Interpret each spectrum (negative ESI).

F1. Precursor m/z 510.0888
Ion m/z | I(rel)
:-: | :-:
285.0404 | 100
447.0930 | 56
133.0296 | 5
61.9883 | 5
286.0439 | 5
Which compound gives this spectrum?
Not annotated. Collision energy 27.5.

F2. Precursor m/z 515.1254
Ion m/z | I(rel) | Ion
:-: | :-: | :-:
341.1089 | 100 | C12H21O11-
89.0244 | 50 | C3H5O3-
59.0138 | 49 | C2H3O2-
71.0138 | 42 | C3H3O2-
173.0454 | 29 | C7H9O5-
101.0243 | 22 | C4H5O3-
179.0560 | 21 | C6H11O6-
323.1349 | 19 | C13H23O9-
119.0350 | 18 | C4H7O4-
113.0245 | 17 | C5H5O3-
What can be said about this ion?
Ion formula C18H27O17-; adduct and structure open. Collision energy 27.5.

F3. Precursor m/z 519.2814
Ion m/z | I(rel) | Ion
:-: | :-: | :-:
59.0138 | 100 | C2H3O2-
459.2601 | 11 | C23H39O9- loss of C2H4O2
71.0138 | 8 | C3H3O2-
417.2493 | 7 | C21H37O8-
101.0244 | 5 | C4H5O3-
Best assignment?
Best ion formula, uncertain: C25H43O11-. Collision energy 27.5.

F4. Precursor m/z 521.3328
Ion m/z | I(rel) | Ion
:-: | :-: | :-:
521.3331 | 100 | precursor
71.0138 | 32 | C3H3O2-
59.0138 | 28 | C2H3O2-
101.0245 | 18 | C4H5O3-
89.0245 | 13 | C3H5O3-
85.0295 | 13 | C4H5O2-
359.2802 | 13 | C20H39O5-
113.0246 | 12 | C5H5O3-
201.1496 | 10 | C11H21O3-
73.0295 | 8 | C3H5O2-
What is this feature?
Ion formula C26H49O10-; adduct and structure open. Collision energy 27.5.

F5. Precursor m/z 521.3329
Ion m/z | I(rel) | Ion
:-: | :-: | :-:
521.3336 | 100 | precursor
71.0138 | 28 | C3H3O2-
59.0138 | 26 | C2H3O2-
101.0244 | 20 | C4H5O3-
359.2802 | 18 | C20H39O5-
85.0295 | 14 | C4H5O2-
89.0245 | 10 | C3H5O3-
113.0245 | 10 | C5H5O3-
73.0295 | 9 | C3H5O2-
201.1493 | 6 | C11H21O3-
Annotation?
Ion C26H49O10-, likely [M-H]- of C26H50O10; structure open. Collision energy 27.5.

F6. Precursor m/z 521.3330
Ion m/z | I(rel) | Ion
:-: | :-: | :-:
521.3333 | 100 | precursor
71.0138 | 31 | C3H3O2-
59.0138 | 28 | C2H3O2-
101.0244 | 20 | C4H5O3-
85.0295 | 14 | C4H5O2-
359.2802 | 13 | C20H39O5-
89.0245 | 12 | C3H5O3-
113.0245 | 12 | C5H5O3-
201.1497 | 10 | C11H21O3-
73.0295 | 8 | C3H5O2-
What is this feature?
Ion C26H49O10-, likely [M-H]- of C26H50O10; structure open. Collision energy 27.5.

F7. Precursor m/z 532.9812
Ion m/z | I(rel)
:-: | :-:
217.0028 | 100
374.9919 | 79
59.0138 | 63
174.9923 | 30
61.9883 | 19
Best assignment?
No confident match or formula. Collision energy 27.5.

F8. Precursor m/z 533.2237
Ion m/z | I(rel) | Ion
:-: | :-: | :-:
149.0456 | 100 | C5H9O5-
59.0138 | 62 | C2H3O2-
89.0245 | 34 | C3H5O3-
71.0138 | 32 | C3H3O2-
489.2342 | 26 | C23H37O11- loss of CO2
101.0245 | 19 | C4H5O3-
73.0295 | 18 | C3H5O2-
113.0246 | 11 | C5H5O3-
85.0295 | 11 | C4H5O2-
161.0455 | 11 | C6H9O5-
Which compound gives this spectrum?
Ion formula C24H37O13-; adduct and structure open. Class: Prenol lipids. Collision energy 27.5.

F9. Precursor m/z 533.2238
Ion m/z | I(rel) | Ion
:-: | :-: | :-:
489.2345 | 100 | C23H37O11- loss of CO2
59.0138 | 92 | C2H3O2-
71.0138 | 46 | C3H3O2-
447.2238 | 35 | C21H35O10- loss of C3H2O3
359.2804 | 32 | 
101.0244 | 29 | C4H5O3-
73.0294 | 22 | C3H5O2-
161.0455 | 19 | C6H9O5-
85.0296 | 18 | C4H5O2-
113.0243 | 18 | C5H5O3-
Which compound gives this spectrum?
Ion C24H37O13-, likely [M-H]- of C24H38O13; structure open. Collision energy 27.5.

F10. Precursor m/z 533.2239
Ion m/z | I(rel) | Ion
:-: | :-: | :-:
269.1393 | 100 | C14H21O5-
401.1813 | 88 | C19H29O9-
533.2235 | 86 | precursor
59.0138 | 73 | C2H3O2-
183.1390 | 72 | C11H19O2-
227.1287 | 48 | C12H19O4-
149.0454 | 32 | C5H9O5-
165.1284 | 31 | C11H17O-
96.9601 | 21 | 
173.0454 | 19 | C7H9O5-
What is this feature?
Ion formula C24H37O13-; adduct and structure open. Collision energy 27.5.

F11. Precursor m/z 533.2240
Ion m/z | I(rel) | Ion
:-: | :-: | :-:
149.0456 | 100 | C5H9O5-
59.0138 | 57 | C2H3O2-
89.0244 | 37 | C3H5O3-
71.0138 | 36 | C3H3O2-
489.2341 | 26 | C23H37O11- loss of CO2
101.0245 | 21 | C4H5O3-
73.0295 | 19 | C3H5O2-
113.0246 | 13 | C5H5O3-
85.0296 | 12 | C4H5O2-
161.0457 | 12 | C6H9O5-
What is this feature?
Ion formula C24H37O13-; adduct and structure open. Class: Prenol lipids. Collision energy 27.5.

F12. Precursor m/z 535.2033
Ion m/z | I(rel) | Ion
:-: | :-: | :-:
227.1288 | 100 | C12H19O4-
57.0345 | 96 | C3H5O-
127.0037 | 73 | C5H3O4-
535.2031 | 67 | precursor
183.1389 | 56 | C11H19O2-
165.1283 | 28 | C11H17O-
389.1809 | 19 | 
59.0138 | 19 | C2H3O2-
101.0244 | 19 | C4H5O3-
373.1501 | 18 | C17H25O9-
Annotation?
Best ion formula, uncertain: C23H35O14-. Collision energy 27.5.

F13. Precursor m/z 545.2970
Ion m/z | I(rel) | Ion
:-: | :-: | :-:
309.2069 | 100 | C18H29O4-
197.1182 | 89 | C11H17O3-
253.0928 | 48 | C9H17O8-
291.1965 | 26 | C18H27O3-
111.0816 | 19 | C7H11O-
59.0138 | 13 | C2H3O2-
101.0244 | 12 | C4H5O3-
211.1338 | 11 | C12H19O3-
89.0244 | 10 | C3H5O3-
71.0138 | 9 | C3H3O2-
What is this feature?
Ion formula C27H45O11-; adduct and structure open. Collision energy 27.5.

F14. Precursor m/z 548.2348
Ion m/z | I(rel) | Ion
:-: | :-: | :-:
61.9883 | 100 | 
59.0138 | 36 | C2H3O2-
71.0138 | 7 | C3H3O2-
101.0247 | 6 | C4H5O3-
89.0244 | 5 | C3H5O3-
Identity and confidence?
Best ion formula, uncertain: C24H38NO13-. Collision energy 27.5.

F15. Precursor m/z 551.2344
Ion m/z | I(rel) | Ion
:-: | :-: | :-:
183.1389 | 100 | C11H19O2-
227.1287 | 92 | C12H19O4-
389.1816 | 79 | C18H29O9-
551.2345 | 69 | precursor
165.1284 | 38 | C11H17O-
329.1605 | 34 | C16H25O7-
59.0138 | 17 | C2H3O2-
197.1546 | 16 | C12H21O2-
71.0138 | 16 | C3H3O2-
269.1395 | 13 | C14H21O5-
Best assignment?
Ion C24H39O14-, likely [M-H]- of C24H40O14; structure open. Collision energy 27.5.

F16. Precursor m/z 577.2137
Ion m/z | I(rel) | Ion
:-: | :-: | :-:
577.2133 | 100 | precursor
165.0404 | 65 | C5H9O6-
59.0138 | 54 | C2H3O2-
75.0087 | 41 | C2H3O3-
89.0245 | 36 | C3H5O3-
429.1765 | 31 | C20H29O10-
71.0138 | 30 | C3H3O2-
205.1233 | 26 | C13H17O2-
249.1130 | 26 | C14H17O4-
101.0245 | 19 | C4H5O3-
Annotation?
Ion formula C25H37O15-; adduct and structure open. Collision energy 27.5.

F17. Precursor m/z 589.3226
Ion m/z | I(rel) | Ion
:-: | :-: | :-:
529.3015 | 100 | C27H45O10- loss of C2H4O2
59.0138 | 34 | C2H3O2-
71.0138 | 32 | C3H3O2-
61.9883 | 30 | 
88.9880 | 27 | C2HO4-
101.0244 | 23 | C4H5O3-
383.2447 | 15 | C21H35O6-
85.0294 | 14 | C4H5O2-
113.0245 | 13 | C5H5O3-
161.0454 | 12 | C6H9O5-
Annotation?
Ion formula C29H49O12-; adduct and structure open. Collision energy 27.5.

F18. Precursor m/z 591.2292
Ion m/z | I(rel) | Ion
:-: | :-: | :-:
249.1130 | 100 | C14H17O4-
429.1763 | 99 | C20H29O10-
59.0138 | 62 | C2H3O2-
71.0138 | 38 | C3H3O2-
411.1657 | 35 | C20H27O9-
85.0294 | 35 | C4H5O2-
205.1232 | 34 | C13H17O2-
89.0244 | 34 | C3H5O3-
591.2279 | 29 | precursor
101.0245 | 22 | C4H5O3-
Annotation?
Ion formula C26H39O15-; adduct and structure open. Collision energy 27.5.

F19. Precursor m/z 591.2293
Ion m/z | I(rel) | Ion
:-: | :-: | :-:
429.1762 | 100 | C20H29O10-
59.0138 | 69 | C2H3O2-
249.1131 | 55 | C14H17O4-
71.0138 | 40 | C3H3O2-
89.0244 | 38 | C3H5O3-
205.1233 | 37 | C13H17O2-
301.0351 | 33 | C15H9O7-
187.1129 | 24 | C13H15O-
113.0245 | 21 | C5H5O3-
85.0295 | 21 | C4H5O2-
What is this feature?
Ion formula C26H39O15-; adduct and structure open. Collision energy 27.5.

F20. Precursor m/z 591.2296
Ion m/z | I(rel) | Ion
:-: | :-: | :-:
59.0138 | 100 | C2H3O2-
429.1761 | 85 | C20H29O10-
249.1130 | 62 | C14H17O4-
89.0244 | 58 | C3H5O3-
205.1234 | 57 | C13H17O2-
71.0138 | 56 | C3H3O2-
187.1127 | 54 | C13H15O-
113.0245 | 33 | C5H5O3-
101.0244 | 31 | C4H5O3-
85.0295 | 31 | C4H5O2-
Identity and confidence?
Ion formula C26H39O15-; adduct and structure open. Collision energy 27.5.

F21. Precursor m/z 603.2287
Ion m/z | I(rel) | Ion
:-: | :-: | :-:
145.0871 | 100 | C7H13O3-
187.0976 | 54 | C9H15O4-
59.0138 | 39 | C2H3O2-
209.0818 | 22 | C11H13O4-
127.0766 | 15 | C7H11O2-
99.0816 | 14 | C6H11O-
Annotation?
Ion formula C27H39O15-; adduct and structure open. Collision energy 27.5.

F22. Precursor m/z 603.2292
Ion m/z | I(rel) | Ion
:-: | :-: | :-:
191.0560 | 100 | C7H11O6-
603.2294 | 37 | precursor
85.0295 | 12 | C4H5O2-
93.0346 | 11 | C6H5O-
59.0138 | 8 | C2H3O2-
423.1659 | 6 | C21H27O9-
173.0452 | 5 | C7H9O5-
71.0138 | 4 | C3H3O2-
Identity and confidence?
Ion C27H39O15-, likely [M-H]- of C27H40O15; structure open. Collision energy 27.5.

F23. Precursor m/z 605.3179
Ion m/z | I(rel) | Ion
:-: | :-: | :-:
545.2965 | 100 | C27H45O11- loss of C2H4O2
71.0138 | 29 | C3H3O2-
59.0138 | 27 | C2H3O2-
101.0244 | 24 | C4H5O3-
399.2385 | 15 | C21H35O7-
73.0295 | 13 | C3H5O2-
85.0295 | 12 | C4H5O2-
161.0456 | 10 | C6H9O5-
113.0246 | 10 | C5H5O3-
546.3002 | 9 | 
What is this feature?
Ion formula C29H49O13-; adduct and structure open. Collision energy 27.5.

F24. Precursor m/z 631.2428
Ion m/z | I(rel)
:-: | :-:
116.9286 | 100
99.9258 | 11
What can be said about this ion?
Unknown. Collision energy 27.5.

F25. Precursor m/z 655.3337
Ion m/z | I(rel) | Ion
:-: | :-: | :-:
637.3225 | 100 | C33H49O12- loss of H2O
211.1339 | 93 | C12H19O3-
207.1025 | 52 | C12H15O3-
655.3328 | 46 | precursor
401.2332 | 42 | C24H33O5-
209.1181 | 41 | C12H17O3-
225.1131 | 32 | C12H17O4-
383.2224 | 26 | C24H31O4-
109.0659 | 26 | C7H9O-
419.2437 | 19 | C24H35O6-
What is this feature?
Ion C33H51O13-, likely [M-H]- of C33H52O13; structure open. Collision energy 27.5.

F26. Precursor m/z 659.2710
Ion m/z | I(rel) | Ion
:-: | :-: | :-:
659.2716 | 100 | precursor
165.0193 | 21 | C8H5O4-
138.0323 | 17 | C7H6O3-•
137.0245 | 17 | C7H5O3-
125.0245 | 13 | C6H5O3-
109.0295 | 9 | C6H5O2-
221.0454 | 8 | C11H9O5-
59.0138 | 8 | C2H3O2-
219.0661 | 7 | C12H11O4-
139.0404 | 7 | C7H7O3-
Which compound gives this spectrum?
Ion C34H43O13-, likely [M-H]- of C34H44O13; structure open. Collision energy 27.5.

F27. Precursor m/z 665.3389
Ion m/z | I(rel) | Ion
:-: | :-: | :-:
533.2966 | 100 | C26H45O11-
665.3391 | 40 | precursor
371.2437 | 17 | C20H35O6-
59.0138 | 13 | C2H3O2-
534.3002 | 13 | 
71.0138 | 10 | C3H3O2-
353.2336 | 7 | C20H33O5-
171.1027 | 6 | C9H15O3-
101.0244 | 6 | C4H5O3-
89.0245 | 5 | C3H5O3-
What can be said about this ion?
Ion C31H53O15-, likely [M-H]- of C31H54O15; structure open. Collision energy 27.5.

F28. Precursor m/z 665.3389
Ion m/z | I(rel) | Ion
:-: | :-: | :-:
665.3393 | 100 | precursor
519.3175 | 74 | C26H47O10-
57.0345 | 60 | C3H5O-
127.0038 | 21 | C5H3O4-
357.2643 | 16 | C20H37O5-
145.0143 | 13 | C5H5O5-
101.0244 | 12 | C4H5O3-
83.0139 | 11 | C4H3O2-
520.3206 | 10 | 
339.2536 | 9 | 
Which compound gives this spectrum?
Ion C31H53O15-, likely [M-H]- of C31H54O15; structure open. Collision energy 27.5.

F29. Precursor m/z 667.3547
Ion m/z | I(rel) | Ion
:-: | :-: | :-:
535.3122 | 100 | C26H47O11-
667.3547 | 42 | precursor
373.2593 | 14 | C20H37O6-
59.0138 | 12 | C2H3O2-
536.3153 | 12 | 
71.0138 | 8 | C3H3O2-
355.2487 | 5 | C20H35O5-
101.0244 | 5 | C4H5O3-
171.1027 | 5 | C9H15O3-
89.0245 | 4 | C3H5O3-
What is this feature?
Ion C31H55O15-, likely [M-H]- of C31H56O15; structure open. Collision energy 27.5.

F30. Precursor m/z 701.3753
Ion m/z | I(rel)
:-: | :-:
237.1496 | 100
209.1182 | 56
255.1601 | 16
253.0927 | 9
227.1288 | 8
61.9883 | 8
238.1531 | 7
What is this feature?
No confident match or formula. Collision energy 27.5.

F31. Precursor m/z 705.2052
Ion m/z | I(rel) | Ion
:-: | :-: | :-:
191.0561 | 100 | C7H11O6-
173.0454 | 62 | C7H9O5-
93.0346 | 17 | C6H5O-
357.0977 | 14 | C19H17O7-
337.0926 | 14 | C16H17O8-
85.0295 | 9 | C4H5O2-
119.0503 | 8 | C8H7O-
134.0374 | 8 | 
163.0401 | 7 | C9H7O3-
193.0506 | 6 | C10H9O4-
Identity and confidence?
Ion C33H37O17-, likely [M-H]- of C33H38O17; structure open. Class: Organooxygen compounds. Collision energy 27.5.

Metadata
Source given for the study: Biancaea decapetala
MS platform: Q Exactive
Dataset: Reference metabolome of Biancaea decapetala, several tissues, redundant spectra removed
